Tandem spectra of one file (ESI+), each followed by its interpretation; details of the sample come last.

dict(Title="F1", ParentMz=238.0710, ChargeState="1+", peak_mz=[55.0548, 72.0811, 84.0809, 86.0965, 87.0441, 96.0807, 101.0597, 109.0761, 120.0808, 121.0842, 130.0863, 137.1075, 139.0867, 152.0706, 160.0759, 164.0705, 179.1181, 192.0656, 192.1017, 193.0692, 219.1130, 220.0947, 220.1462, 238.0708], rel_int=[335, 413, 712, 632, 471, 305, 652, 1164, 2732, 331, 687, 492, 440, 432, 858, 1169, 567, 10000, 4304, 568, 364, 1246, 779, 3254], annotation=["", "", "", "", "C4H7O2+ loss of C7H5NO3", "", "C5H9O2+ loss of C6H3NO3", "", "C8H10N+ loss of C3H2O5", "", "", "", "", "C8H10NO2+ loss of C3H2O3", "C10H10NO+ loss of CH2O4", "C9H10NO2+ loss of C2H2O3", "", "C10H10NO3+ loss of CH2O2", "", "", "", "", "", "precursor"])
Likely formula C11H11NO5 ([M+H]+, ion C11H12NO5+). (p = 0.94). Eluted at 0.6 min.

dict(Title="F2", ParentMz=220.1182, ChargeState="1+", peak_mz=[60.0448, 69.0702, 72.0446, 85.0649, 86.0965, 90.0550, 95.0491, 98.0236, 103.0753, 111.0441, 116.0342, 124.0757, 132.1019, 142.0863, 173.1285, 174.1129, 184.0969, 202.1073, 220.1185], rel_int=[667, 340, 731, 707, 617, 10000, 359, 662, 735, 513, 1653, 1168, 617, 692, 346, 307, 2421, 3337, 3132], annotation=["", "C5H9+ loss of C4H9NO5", "C3H6NO+ loss of C6H12O4", "C5H9O+ loss of C4H9NO4", "C5H12N+ loss of C4H6O5", "C3H8NO2+ loss of C6H10O3", "C6H7O+ loss of C3H11NO4", "C4H4NO2+ loss of C5H14O3", "C5H11O2+ (piece *C(O)C(C)(C)CO)", "", "C4H6NO3+ (piece *C(=O)NCCC(=O)O)", "C7H10NO+ loss of C2H8O4", "", "C7H12NO2+ loss of C2H6O3", "", "C8H16NO3+ loss of CH2O2", "C9H14NO3+ loss of 2 H2O", "C9H16NO4+ loss of H2O", "precursor"])
Level 2: pantothenic acid | C9H17NO5 | [M+H]+ | CC(C)(CO)C(O)C(=O)NCCC(=O)O Regioisomers cannot be ruled out by MS2. Eluted at 0.6 min.

dict(Title="F3", ParentMz=197.1283, ChargeState="1+", peak_mz=[55.0547, 59.0496, 70.0654, 72.0810, 81.0336, 83.0492, 84.0809, 87.0443, 96.0443, 97.0284, 97.0760, 101.0598, 109.0760, 110.0601, 120.0808, 123.0438, 124.0759, 126.1025, 133.0756, 134.0603, 136.0754, 148.9892, 150.0915, 151.0748, 151.0861, 152.0709, 170.0807, 178.0863, 179.0805, 179.1174, 180.0298, 180.0654, 180.1004, 181.0601, 197.1283], rel_int=[620, 212, 400, 160, 3318, 278, 444, 155, 277, 193, 4424, 898, 733, 345, 217, 203, 272, 265, 138, 150, 144, 161, 249, 200, 677, 614, 149, 686, 449, 187, 242, 597, 147, 216, 10000], annotation=["C4H7+ loss of C6H10N2O2", "C3H7O+ loss of C7H10N2O", "C4H8N+ loss of C6H9NO2", "", "C5H5O+ loss of C5H12N2O", "C5H7O+ loss of C5H10N2O", "C5H10N+ loss of C5H7NO2", "", "C5H6NO+ loss of C5H11NO", "C5H5O2+ loss of C5H12N2", "C5H9N2+ loss of C5H8O2", "C5H9O2+ loss of C5H8N2", "C6H9N2+ loss of C4H8O2", "C6H8NO+ loss of C4H9NO", "C8H10N+ loss of C2H7NO2", "C7H7O2+ loss of C3H10N2", "C7H10NO+ loss of C3H7NO", "", "", "", "", "", "C9H12NO+ loss of CH5NO", "C9H11O2+ loss of CH6N2", "C8H11N2O+ loss of C2H6O", "C8H10NO2+ loss of C2H7N", "", "", "", "C10H15N2O+ loss of H2O", "", "", "", "", "precursor"])
Best ion formula, uncertain: C10H17N2O2+. (p = 0.59). Eluted at 0.5 min.

dict(Title="F4", ParentMz=270.1444, ChargeState="1+", peak_mz=[55.0547, 58.0656, 70.0654, 72.0811, 81.0336, 83.0493, 84.0446, 84.0809, 86.0965, 87.0440, 101.0597, 110.0712, 116.0706, 120.0808, 121.0761, 122.0602, 127.0391, 128.1069, 138.0552, 140.0704, 148.1122, 151.0867, 152.0231, 152.0819, 169.0966, 170.0926, 180.1015, 183.1490, 196.1078, 211.1439, 224.0922, 234.1245, 251.1383, 252.0866, 252.1354, 270.1448], rel_int=[386, 165, 339, 139, 250, 220, 121, 407, 253, 137, 499, 130, 129, 136, 114, 193, 125, 152, 136, 285, 568, 300, 451, 2220, 178, 387, 204, 126, 116, 283, 125, 450, 327, 164, 1058, 10000], annotation=["C4H7+", "C3H8N+", "C4H8N+", "C4H10N+ loss of C8H10N2O4", "C5H5O+ loss of C7H15N3O3", "C5H7O+ loss of C7H13N3O3", "C4H6NO+ loss of C8H14N2O3", "C5H10N+ loss of C7H10N2O4", "C5H12N+ loss of C7H8N2O4", "C4H7O2+ loss of C8H13N3O2", "C5H9O2+ loss of C7H11N3O2", "C5H8N3+ loss of C7H12O4", "C5H10NO2+ loss of C7H10N2O2", "C8H10N+ loss of C4H10N2O4", "C7H9N2+ loss of C5H11NO4", "C7H8NO+ loss of C5H12N2O3", "C6H7O3+ loss of C6H13N3O", "C7H14NO+ loss of C5H6N2O3", "C7H8NO2+ loss of C5H12N2O2", "C7H10NO2+ loss of C5H10N2O2", "C10H14N+ loss of C2H6N2O4", "C8H11N2O+ loss of C4H9NO3", "", "C7H10N3O+ loss of C5H10O3", "C8H13N2O2+ loss of C4H7NO2", "C7H12N3O2+ loss of C5H8O2", "C10H14NO2+ loss of C2H6N2O2", "C10H19N2O+ loss of C2HNO3", "C9H14N3O2+ loss of C3H6O2", "C11H19N2O2+ loss of CHNO2", "C11H14NO4+ loss of CH6N2", "C12H16N3O2+ loss of 2 H2O", "", "", "C12H18N3O3+ loss of H2O", "precursor"])
Best ion formula, uncertain: C12H20N3O4+. (p = 0.77). Eluted at 0.6 min.

dict(Title="F5", ParentMz=213.1234, ChargeState="1+", peak_mz=[70.0662, 81.0337, 84.0809, 86.0965, 98.0599, 102.0552, 110.0602, 120.0809, 121.0761, 122.0601, 126.0549, 133.0760, 136.0757, 139.0871, 140.0706, 147.0916, 149.0716, 149.1074, 151.0865, 159.0917, 165.1023, 166.0862, 167.0701, 167.0821, 168.0658, 170.0801, 177.1024, 178.1055, 185.1035, 194.0813, 195.0786, 195.1129, 196.0604, 196.0967, 196.1158, 213.1230], rel_int=[765, 1515, 922, 491, 352, 333, 506, 422, 1227, 345, 475, 1072, 538, 440, 1078, 634, 615, 591, 578, 1085, 544, 435, 353, 1068, 742, 1021, 7520, 336, 2957, 489, 625, 10000, 503, 801, 468, 8452], annotation=["", "C5H5O+ loss of C5H12N2O2", "C5H10N+ loss of C5H7NO3", "C5H12N+ loss of C5H5NO3", "", "", "C6H8NO+ loss of C4H9NO2", "C8H10N+ loss of C2H7NO3", "C7H9N2+ loss of C3H8O3", "", "C6H8NO2+ loss of C4H9NO", "C8H9N2+ loss of C2H8O3", "C8H10NO+ loss of C2H7NO2", "C7H11N2O+ loss of C3H6O2", "C7H10NO2+ loss of C3H7NO", "C9H11N2+ loss of CH6O3", "C8H9N2O+ loss of C2H8O2", "C9H13N2+ loss of CH2O2 + H2O", "C8H11N2O+ loss of C2H6O2", "C10H11N2+ loss of 3 H2O", "C9H13N2O+ loss of CH4O2", "C9H12NO2+ loss of CH5NO", "", "C8H11N2O2+ loss of C2H6O", "C8H10NO3+ loss of C2H7N", "", "C10H13N2O+ loss of 2 H2O", "", "", "", "", "C10H15N2O2+ loss of H2O", "", "C10H14NO3+ loss of NH3", "", "precursor"])
The ion is C10H17N2O3+. (p = 1.00). Eluted at 0.5 min.

dict(Title="F6", ParentMz=265.1543, ChargeState="1+", peak_mz=[55.0547, 70.0654, 72.0811, 81.0336, 83.0494, 84.0445, 84.0809, 86.0965, 87.0439, 96.0443, 100.0757, 101.0598, 111.0439, 115.0502, 120.0808, 121.0895, 122.0713, 129.1020, 130.0501, 130.0859, 136.0757, 144.0476, 148.0759, 150.0775, 155.0812, 165.1023, 166.0863, 169.0974, 179.1178, 194.0495, 219.1150, 219.1493, 247.1081, 248.0908, 248.1280, 265.1547], rel_int=[484, 493, 329, 272, 370, 320, 973, 450, 229, 244, 634, 992, 346, 304, 2310, 230, 1462, 238, 237, 219, 1013, 414, 343, 196, 247, 1105, 3259, 345, 552, 700, 214, 1005, 737, 390, 240, 10000], annotation=["C4H7+", "C4H8N+ loss of C10H13NO3", "C4H10N+ loss of C10H11NO3", "C5H5O+ loss of C9H16N2O2", "C5H7O+ loss of C9H14N2O2", "C4H6NO+ loss of C10H15NO2", "C5H10N+ loss of C9H11NO3", "C5H12N+ loss of C9H9NO3", "C4H7O2+ loss of C10H14N2O", "C5H6NO+ loss of C9H15NO2", "C5H10NO+ loss of C9H11NO2", "C5H9O2+ loss of C9H12N2O", "C6H7O2+ loss of C8H14N2O", "C4H7N2O2+ loss of C10H14O", "C8H10N+ loss of C6H11NO3", "", "", "C6H13N2O+ loss of C8H8O2", "C5H8NO3+ loss of C9H13N", "C6H12NO2+ loss of C8H9NO", "C8H10NO+ loss of C6H11NO2", "", "C9H10NO+ loss of C5H11NO2", "", "C7H11N2O2+ loss of C7H10O", "C9H13N2O+ loss of C5H8O2", "C9H12NO2+ loss of C5H9NO", "C8H13N2O2+ loss of C6H8O", "C10H15N2O+ loss of C4H6O2", "", "", "C13H19N2O+ loss of CH2O2", "", "", "C14H18NO3+ loss of NH3", "precursor"])
Likely formula C14H20N2O3 ([M+H]+, ion C14H21N2O3+). (p = 0.91). Eluted at 0.5 min.
Candidates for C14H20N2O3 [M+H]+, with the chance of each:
  0.21 2-(5-aminopentanoylamino)-3-phenylpropanoic acid, NCCCCC(=O)NC(Cc1ccccc1)C(=O)O
  0.07 CC(C)C(NC(=O)CNCc1ccccc1)C(=O)O
  0.04 Valylphenylalanine, CC(C)C(N)C(=O)NC(Cc1ccccc1)C(=O)O
  0.68 not listed

dict(Title="F7", ParentMz=231.1703, ChargeState="1+", peak_mz=[57.0704, 70.0655, 71.0495, 72.0811, 74.0604, 81.0335, 84.0445, 84.0809, 85.0649, 86.0602, 86.0966, 100.0757, 112.0756, 114.0661, 115.0503, 116.0706, 126.0914, 128.1070, 129.1023, 130.0864, 137.0711, 147.1129, 155.0340, 167.0699, 168.1022, 168.1385, 184.1331, 185.0454, 185.0930, 195.0642, 195.1492, 198.0877, 213.1599, 214.1075, 214.1429, 231.1702], rel_int=[3291, 867, 688, 751, 488, 469, 523, 9946, 1237, 528, 1416, 1976, 787, 750, 384, 822, 1342, 616, 10000, 4578, 367, 3955, 428, 528, 687, 1300, 518, 429, 1345, 540, 886, 667, 757, 1382, 566, 5054], annotation=["C4H9+ loss of C7H14N2O3", "C4H8N+ loss of C7H15NO3", "C4H7O+ loss of C7H16N2O2", "C4H10N+ loss of C7H13NO3", "C3H8NO+ loss of C8H15NO2", "C5H5O+ loss of C6H18N2O2", "C4H6NO+ loss of C7H17NO2", "C5H10N+ loss of C6H13NO3", "C5H9O+ loss of C6H14N2O2", "C4H8NO+ loss of C7H15NO2", "C5H12N+ loss of C6H11NO3", "C5H10NO+ loss of C6H13NO2", "C6H10NO+ loss of C5H13NO2", "", "", "C5H10NO2+ loss of C6H13NO", "C7H12NO+ loss of C4H11NO2", "C7H14NO+ loss of C4H9NO2", "C6H13N2O+ loss of C5H10O2", "C6H12NO2+ loss of C5H11NO", "", "C6H15N2O2+ loss of C5H8O", "", "", "C9H14NO2+ loss of C2H9NO", "C10H18NO+ loss of CH5NO2", "C10H18NO2+ loss of CH5NO", "", "", "", "C11H19N2O+ loss of 2 H2O", "", "C11H21N2O2+ loss of H2O", "", "C11H20NO3+ loss of NH3", "precursor"])
Likely formula C11H22N2O3 ([M+H]+, ion C11H23N2O3+). Likely class: Carboxylic acids and derivatives. (p = 0.95). Eluted at 0.5 min.
Candidates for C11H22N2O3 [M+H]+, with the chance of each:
  0.12 6-amino-2-(3-methylbutanoylamino)hexanoic acid, CC(C)CC(=O)NC(CCCCN)C(=O)O
  0.12 Lys-C5:0, CCCCC(=O)NC(CCCCN)C(=O)O (in silico)
  0.03 2-amino-6-(pentanoylamino)hexanoic acid, CCCCC(=O)NCCCCC(N)C(=O)O (in silico)
  0.73 not listed

dict(Title="F8", ParentMz=343.1866, ChargeState="1+", peak_mz=[55.0547, 70.0654, 72.0811, 81.0336, 84.0446, 84.0809, 86.0965, 100.0759, 101.0597, 102.0549, 110.0716, 111.0442, 112.0758, 116.0707, 118.0862, 120.0808, 125.0707, 129.1022, 130.0864, 143.0821, 144.1023, 150.0914, 166.0865, 181.0974, 183.1135, 201.1232, 209.0932, 213.1231, 225.1232, 226.1070, 229.1183, 243.1339, 297.1803, 325.1424, 325.1784, 343.1878], rel_int=[291, 2178, 1007, 292, 338, 1270, 605, 320, 484, 238, 254, 208, 194, 1404, 524, 356, 412, 363, 544, 214, 201, 297, 306, 508, 208, 382, 305, 328, 316, 326, 290, 883, 295, 229, 209, 10000], annotation=["C4H7+", "C4H8N+", "C4H10N+", "C5H5O+", "C4H6NO+", "C5H10N+", "C5H12N+", "C5H10NO+", "C5H9O2+", "C4H8NO2+", "", "C6H7O2+", "C6H10NO+", "C5H10NO2+", "C5H12NO2+", "C8H10N+", "C6H9N2O+", "C6H13N2O+", "C6H12NO2+", "C6H11N2O2+", "C7H14NO2+ loss of C9H13NO4", "C9H12NO+ loss of C7H15NO5", "C9H12NO2+ loss of C7H15NO4", "C9H13N2O2+ loss of C7H14O4", "C9H15N2O2+ loss of C7H12O4", "C9H17N2O3+ loss of C7H10O3", "C10H13N2O3+ loss of C6H14O3", "C10H17N2O3+ loss of C6H10O3", "C11H17N2O3+ loss of C5H10O3", "C11H16NO4+ loss of C5H11NO2", "C10H17N2O4+ loss of C6H10O2", "C11H19N2O4+ loss of C5H8O2", "C15H25N2O4+ loss of CH2O2", "", "", "precursor"])
Ion C16H27N2O6+; neutral C16H26N2O6, RDBE 5; structure open. Eluted at 0.5 min.

dict(Title="F9", ParentMz=278.1375, ChargeState="1+", peak_mz=[55.0548, 59.0496, 70.0654, 72.0810, 80.0497, 81.0336, 83.0492, 84.0809, 85.0285, 86.0965, 87.0441, 97.0285, 100.0756, 101.0598, 111.0441, 113.0598, 114.0550, 114.0915, 116.0707, 123.0437, 127.0390, 130.0865, 136.0758, 142.0862, 143.0704, 149.0234, 165.1023, 177.1022, 185.0813, 188.0920, 201.0916, 233.1293, 260.0959, 260.1276, 261.1232, 278.1387], rel_int=[399, 261, 1323, 449, 472, 736, 584, 1015, 1027, 508, 509, 1155, 287, 663, 796, 1009, 931, 359, 1879, 298, 277, 341, 1296, 366, 663, 282, 617, 423, 307, 366, 341, 283, 429, 720, 1160, 10000], annotation=["C4H7+", "C3H7O+", "C4H8N+", "C4H10N+", "C5H6N+ loss of C10H14O4", "C5H5O+ loss of C10H15NO3", "C5H7O+ loss of C10H13NO3", "C5H10N+ loss of C10H10O4", "C4H5O2+ loss of C11H15NO2", "C5H12N+ loss of C10H8O4", "C4H7O2+ loss of C11H13NO2", "C5H5O2+ loss of C10H15NO2", "C5H10NO+ loss of C10H10O3", "C5H9O2+ loss of C10H11NO2", "C6H7O2+ loss of C9H13NO2", "C6H9O2+ loss of C9H11NO2", "C5H8NO2+ loss of C10H12O2", "C6H12NO+ loss of C9H8O3", "C5H10NO2+ loss of C10H10O2", "C7H7O2+ loss of C8H13NO2", "C6H7O3+ loss of C9H13NO", "C6H12NO2+ loss of C9H8O2", "C8H10NO+ loss of C7H10O3", "C7H12NO2+ loss of C8H8O2", "C7H11O3+ loss of C8H9NO", "C8H5O3+ loss of C7H15NO", "", "", "C9H13O4+ loss of C6H7N", "C8H14NO4+ loss of C7H6", "C13H13O2+ loss of C2H7NO2", "", "", "C15H18NO3+ loss of H2O", "", "precursor"])
The ion is C15H20NO4+. (p = 0.96). Eluted at 0.5 min.

dict(Title="F10", ParentMz=187.1805, ChargeState="1+", peak_mz=[57.0703, 85.0649, 86.0965, 103.1230, 114.0914, 170.1540, 187.1805], rel_int=[2822, 490, 10000, 1185, 392, 4448, 6606], annotation=["C4H9+ loss of C6H14N2O", "C5H9O+ loss of C5H14N2", "C5H12N+ loss of C5H11NO", "C5H15N2+ loss of C5H8O", "", "C10H20NO+ loss of NH3", "precursor"])
Likely formula C10H22N2O ([M+H]+, ion C10H23N2O+). (p = 0.99). Eluted at 0.6 min.
Candidates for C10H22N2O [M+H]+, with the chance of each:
  0.06 C5:0 Cadaverine, CCCCC(=O)NCCCCCN (in silico)
  0.05 N-(5-aminopentyl)-3-methylbutanamide, CC(C)CC(=O)NCCCCCN (in silico)
  0.89 not listed

dict(Title="F11", ParentMz=215.1028, ChargeState="1+", peak_mz=[55.0547, 70.0655, 72.0811, 83.0492, 84.0810, 86.0966, 97.0397, 100.0758, 101.0598, 108.0808, 112.0758, 116.0707, 136.0759, 137.0710, 151.0866, 164.0706, 167.0816, 168.0657, 169.0611, 169.0973, 179.0817, 180.0854, 197.0923, 198.0953], rel_int=[515, 833, 2603, 321, 489, 707, 2100, 462, 1076, 674, 485, 5146, 511, 2759, 2369, 352, 1371, 419, 342, 553, 6440, 316, 10000, 389], annotation=["C4H7+ loss of C5H8N2O4", "C4H8N+ loss of C5H7NO4", "C4H10N+ loss of C5H5NO4", "", "C5H10N+ loss of C4H5NO4", "C5H12N+ loss of C4H3NO4", "C4H5N2O+ loss of C5H10O3", "C5H10NO+ loss of C4H5NO3", "C5H9O2+ loss of C4H6N2O2", "C7H10N+ loss of C2H5NO4", "C6H10NO+ loss of C3H5NO3", "C5H10NO2+ loss of C4H5NO2", "C8H10NO+ loss of CH5NO3", "C7H9N2O+ loss of C2H6O3", "C8H11N2O+ loss of CH2O2 + H2O", "", "C8H11N2O2+ loss of CH4O2", "C8H10NO3+ loss of CH5NO", "", "C8H13N2O2+ loss of CH2O2", "C9H11N2O2+ loss of 2 H2O", "", "C9H13N2O3+ loss of H2O", ""])
Likely formula C9H14N2O4 ([M+H]+, ion C9H15N2O4+). (p = 0.91). Eluted at 0.6 min.
Candidates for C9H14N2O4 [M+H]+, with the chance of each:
  0.09 O=C(O)CCCC1OCC2NC(=O)NC21 (in silico)
  0.04 O=C1NC(O)C=CN1C1CCC(CO)O1
  0.03 O=C(O)CCC1(C2CC2)NC(O)NC1=O
  0.84 not listed

dict(Title="F12", ParentMz=246.1445, ChargeState="1+", peak_mz=[55.0547, 56.0500, 69.0702, 70.0654, 72.0810, 83.0492, 84.0809, 86.0601, 86.0965, 87.0442, 87.0554, 98.0236, 98.0601, 100.0757, 101.0598, 104.0706, 110.0236, 114.0663, 116.0706, 118.0862, 124.0395, 132.1020, 141.1022, 143.1179, 145.0971, 155.1179, 166.0863, 182.1174, 183.1128, 187.1078, 200.1416, 212.0919, 228.1213, 228.1569, 229.1184, 246.1458], rel_int=[340, 298, 566, 733, 267, 543, 621, 590, 1512, 856, 1223, 401, 942, 2834, 2238, 1072, 447, 218, 543, 1687, 262, 498, 1583, 260, 224, 311, 2350, 300, 668, 1404, 612, 2223, 305, 318, 950, 10000], annotation=["C4H7+ loss of C6H13N3O4", "C3H6N+ loss of C7H14N2O4", "C5H9+ loss of C5H11N3O4", "C4H8N+ loss of C6H12N2O4", "C4H10N+ loss of C6H10N2O4", "C5H7O+ loss of C5H13N3O3", "C5H10N+ loss of C5H10N2O4", "C4H8NO+ loss of C6H12N2O3", "C5H12N+ loss of C5H8N2O4", "C4H7O2+ loss of C6H13N3O2", "C3H7N2O+ loss of C7H13NO3", "C4H4NO2+ loss of C6H16N2O2", "C5H8NO+ loss of C5H12N2O3", "C5H10NO+ loss of C5H10N2O3", "C5H9O2+ loss of C5H11N3O2", "C4H10NO2+ loss of C6H10N2O2", "C5H4NO2+ loss of C5H16N2O2", "C4H8N3O+ loss of C6H12O3", "C5H10NO2+ loss of C5H10N2O2", "C5H12NO2+ loss of C5H8N2O2", "C6H6NO2+ loss of C4H14N2O2", "C6H14NO2+ loss of C4H6N2O2", "C7H13N2O+ loss of C3H7NO3", "C7H15N2O+ loss of C3H5NO3", "C6H13N2O2+ loss of C4H7NO2", "C8H15N2O+ loss of C2H5NO3", "C9H12NO2+ loss of CH8N2O2", "", "C9H15N2O2+ loss of CH5NO2", "C8H15N2O3+ loss of C2H5NO", "", "", "", "", "C10H17N2O4+ loss of NH3", "precursor"])
Likely formula C10H19N3O4 ([M+H]+, ion C10H20N3O4+). Likely class: Carboxylic acids and derivatives. (p = 0.99). Eluted at 0.5 min.
Candidates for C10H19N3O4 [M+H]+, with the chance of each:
  0.06 Asparaginyl-Isoleucine, CCC(C)C(NC(=O)C(N)CC(N)=O)C(=O)O
  0.05 Asn-Leu, CC(C)CC(NC(=O)C(N)CC(N)=O)C(=O)O
  0.89 not listed

dict(Title="F13", ParentMz=295.1646, ChargeState="1+", peak_mz=[55.0547, 59.0496, 70.0654, 72.0810, 74.0602, 81.0337, 83.0493, 84.0445, 84.0809, 86.0965, 101.0598, 111.0440, 116.0707, 120.0808, 127.0385, 129.1023, 130.0861, 136.0755, 139.0390, 149.1074, 159.0919, 163.0385, 177.1024, 178.0865, 178.1052, 181.0495, 195.1129, 196.0966, 231.0648, 249.1599, 250.0930, 276.1230, 277.1204, 277.1546, 278.1406, 295.1647], rel_int=[1593, 234, 499, 435, 136, 573, 1006, 164, 985, 654, 3777, 165, 211, 174, 177, 201, 401, 177, 185, 1294, 169, 166, 2046, 154, 147, 153, 1576, 187, 141, 164, 206, 145, 189, 213, 140, 10000], annotation=["C4H7+", "C3H7O+", "C4H8N+", "C4H10N+", "", "C5H5O+", "C5H7O+", "C4H6NO+", "C5H10N+", "C5H12N+", "C5H9O2+ loss of C10H14N2O2", "C6H7O2+ loss of C9H16N2O2", "C5H10NO2+ loss of C10H13NO2", "C8H10N+ loss of C7H13NO4", "C6H7O3+ loss of C9H16N2O", "C6H13N2O+ loss of C9H10O3", "C6H12NO2+ loss of C9H11NO2", "C8H10NO+ loss of C7H13NO3", "C7H7O3+ loss of C8H16N2O", "C9H13N2+ loss of C6H10O4", "C10H11N2+ loss of C5H12O4", "C9H7O3+ loss of C6H16N2O", "C10H13N2O+ loss of C5H10O3", "C10H12NO2+ loss of C5H11NO2", "", "C9H9O4+ loss of C6H14N2", "C10H15N2O2+ loss of C5H8O2", "C10H14NO3+ loss of C5H9NO", "", "C14H21N2O2+ loss of CH2O2", "", "", "", "C15H21N2O3+ loss of H2O", "", "precursor"])
Best ion formula, uncertain: C15H23N2O4+. (p = 0.81). Eluted at 0.6 min.

dict(Title="F14", ParentMz=136.1121, ChargeState="1+", peak_mz=[56.9652, 57.0704, 80.0496, 81.0702, 91.0543, 106.0099, 107.0492, 107.0730, 108.0807, 109.0648, 116.0125, 119.0240, 119.0494, 121.0886, 125.0179, 134.0229, 136.1122], rel_int=[88, 259, 1229, 147, 248, 57, 147, 406, 77, 109, 64, 50, 77, 204, 135, 59, 10000], annotation=["", "C4H9+ loss of C5H5N", "C5H6N+ loss of C4H8", "C6H9+ loss of C3H5N", "C7H7+ loss of C2H7N", "", "", "C7H9N+•", "C7H10N+ loss of C2H4", "", "", "", "", "C8H11N+•", "", "", "precursor"])
The ion is C9H14N+. (p = 0.99). Eluted at 0.5 min.

dict(Title="F15", ParentMz=218.1025, ChargeState="1+", peak_mz=[71.0495, 84.0445, 84.0809, 102.0550, 130.0500, 131.0535, 148.0605, 172.0973], rel_int=[1289, 3931, 323, 2612, 10000, 300, 5376, 306], annotation=["C4H7O+ loss of C5H9NO4", "C4H6NO+ loss of C5H10O4", "", "C4H8NO2+ loss of C5H8O3", "C5H8NO3+ loss of C4H8O2", "", "C5H10NO4+ loss of C4H6O", ""])
Likely formula C9H15NO5 ([M+H]+, ion C9H16NO5+). Likely class: Carboxylic acids and derivatives. (p = 0.98). Eluted at 0.6 min.
Candidates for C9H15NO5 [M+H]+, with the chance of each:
  0.43 2-(butanoylamino)pentanedioic acid, CCCC(=O)NC(CCC(=O)O)C(=O)O
  0.57 not listed

dict(Title="F16", ParentMz=269.1488, ChargeState="1+", peak_mz=[55.0547, 59.0495, 69.0450, 70.0653, 72.0810, 81.0337, 83.0492, 84.0444, 84.0808, 86.0965, 101.0597, 110.0714, 120.0807, 121.0840, 130.0867, 134.0602, 136.0758, 151.0864, 152.0703, 163.0857, 168.0657, 169.0972, 170.1013, 183.1130, 191.0818, 197.0916, 206.0805, 209.0922, 211.1078, 223.1061, 250.1053, 251.1026, 251.1368, 252.0837, 252.1216, 269.1491], rel_int=[596, 111, 1782, 231, 97, 86, 358, 96, 359, 109, 1232, 128, 153, 114, 87, 99, 105, 180, 323, 86, 112, 2712, 94, 95, 114, 109, 86, 222, 608, 87, 95, 166, 186, 119, 161, 10000], annotation=["C4H7+", "C3H7O+", "C3H5N2+", "C4H8N+ loss of C9H13NO4", "", "", "C5H7O+ loss of C8H14N2O3", "", "C5H10N+ loss of C8H11NO4", "C5H12N+ loss of C8H9NO4", "C5H9O2+ loss of C8H12N2O2", "", "C8H10N+ loss of C5H11NO4", "", "", "", "", "C8H11N2O+ loss of C5H10O3", "C8H10NO2+ loss of C5H11NO2", "", "C8H10NO3+ loss of C5H11NO", "C8H13N2O2+ loss of C5H8O2", "", "", "C10H11N2O2+ loss of C3H10O2", "C9H13N2O3+ loss of C4H8O", "", "C10H13N2O3+ loss of C3H8O", "C10H15N2O3+ loss of C3H6O", "", "", "", "", "", "C13H18NO4+ loss of NH3", "precursor"])
Best ion formula, uncertain: C13H21N2O4+. (p = 0.81). Eluted at 0.5 min.

dict(Title="F17", ParentMz=289.1754, ChargeState="1+", peak_mz=[55.0547, 70.0655, 72.0811, 81.0336, 83.0492, 84.0810, 86.0601, 86.0965, 99.0438, 100.0757, 101.0597, 110.0968, 111.0440, 113.0711, 116.0709, 118.0864, 120.0806, 130.0413, 130.0863, 131.0815, 132.1021, 137.0600, 144.1020, 154.0864, 159.0768, 185.1646, 189.1234, 272.0919, 289.1761], rel_int=[293, 295, 267, 312, 199, 268, 77, 481, 107, 534, 2384, 111, 183, 87, 86, 349, 130, 133, 73, 225, 132, 84, 108, 104, 134, 115, 621, 93, 10000], annotation=["C4H7+", "C4H8N+", "C4H10N+", "C5H5O+", "C5H7O+", "C5H10N+", "", "C5H12N+", "C5H7O2+ loss of C8H18N2O3", "C5H10NO+ loss of C8H15NO4", "C5H9O2+ loss of C8H16N2O3", "C7H12N+ loss of C6H13NO5", "C6H7O2+ loss of C7H18N2O3", "", "", "C5H12NO2+ loss of C8H13NO3", "C8H10N+ loss of C5H15NO5", "", "", "C5H11N2O2+ loss of C8H14O3", "C6H14NO2+ loss of C7H11NO3", "", "C7H14NO2+ loss of C6H11NO3", "C8H12NO2+ loss of C5H13NO3", "C6H11N2O3+ loss of C7H14O2", "C10H21N2O+ loss of C3H4O4", "C8H17N2O3+ loss of C5H8O2", "", "precursor"])
The ion is C13H25N2O5+. (p = 0.93). Eluted at 0.6 min.

dict(Title="F18", ParentMz=260.1602, ChargeState="1+", peak_mz=[69.0702, 70.0655, 72.0811, 81.0337, 83.0605, 84.0445, 84.0809, 86.0601, 86.0965, 96.0444, 99.0443, 100.0756, 101.0710, 111.0441, 116.0705, 120.0810, 123.0441, 129.0659, 129.1023, 130.0499, 130.0862, 132.1020, 143.1180, 147.0441, 157.1337, 165.0548, 171.1133, 196.0607, 196.1450, 197.1286, 206.0448, 214.1061, 224.0561, 242.0656, 242.1502, 243.1337], rel_int=[571, 991, 534, 925, 3860, 4146, 2196, 858, 10000, 2181, 486, 1564, 626, 696, 540, 573, 1055, 2095, 784, 515, 609, 2957, 1846, 525, 1313, 909, 485, 487, 1948, 6963, 876, 623, 524, 938, 9512, 3677], annotation=["C5H9+ loss of C6H13N3O4", "C4H8N+ loss of C7H14N2O4", "C4H10N+ loss of C7H12N2O4", "C5H5O+ loss of C6H17N3O3", "C4H7N2+ loss of C7H15NO4", "C4H6NO+ loss of C7H16N2O3", "C5H10N+ loss of C6H12N2O4", "C4H8NO+ loss of C7H14N2O3", "C5H12N+ loss of C6H10N2O4", "C5H6NO+ loss of C6H16N2O3", "C5H7O2+ loss of C6H15N3O2", "C5H10NO+ loss of C6H12N2O3", "C4H9N2O+ loss of C7H13NO3", "C6H7O2+ loss of C5H15N3O2", "C5H10NO2+ loss of C6H12N2O2", "C8H10N+ loss of C3H12N2O4", "C7H7O2+ loss of C4H15N3O2", "C5H9N2O2+ loss of C6H13NO2", "C6H13N2O+ loss of C5H9NO3", "C5H8NO3+ loss of C6H14N2O", "C6H12NO2+ loss of C5H10N2O2", "C6H14NO2+ loss of C5H8N2O2", "C7H15N2O+ loss of C4H7NO3", "", "C8H17N2O+ loss of C3H5NO3", "", "C8H15N2O2+ loss of C3H7NO2", "", "C10H18N3O+ loss of CH2O2 + H2O", "C10H17N2O2+ loss of CH5NO2", "", "", "", "", "C11H20N3O3+ loss of H2O", "C11H19N2O4+ loss of NH3"])
Likely formula C11H21N3O4 ([M+H]+, ion C11H22N3O4+). (p = 0.95). Eluted at 0.5 min.
Candidates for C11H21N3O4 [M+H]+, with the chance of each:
  0.10 Gln-Ile, CCC(C)C(NC(=O)C(N)CCC(N)=O)C(=O)O
  0.06 Gln-Leu, CC(C)CC(NC(=O)C(N)CCC(N)=O)C(=O)O
  0.84 not listed

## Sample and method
Organism: Homo sapiens
Mass spectrometer: Q Exactive
Run details: method: C18 RP UHPLC positive, Q Exactive; material: stool; treatment: stored dry (no buffer)
Data set: Neurogerm Core buffer-stored samples.
MassIVE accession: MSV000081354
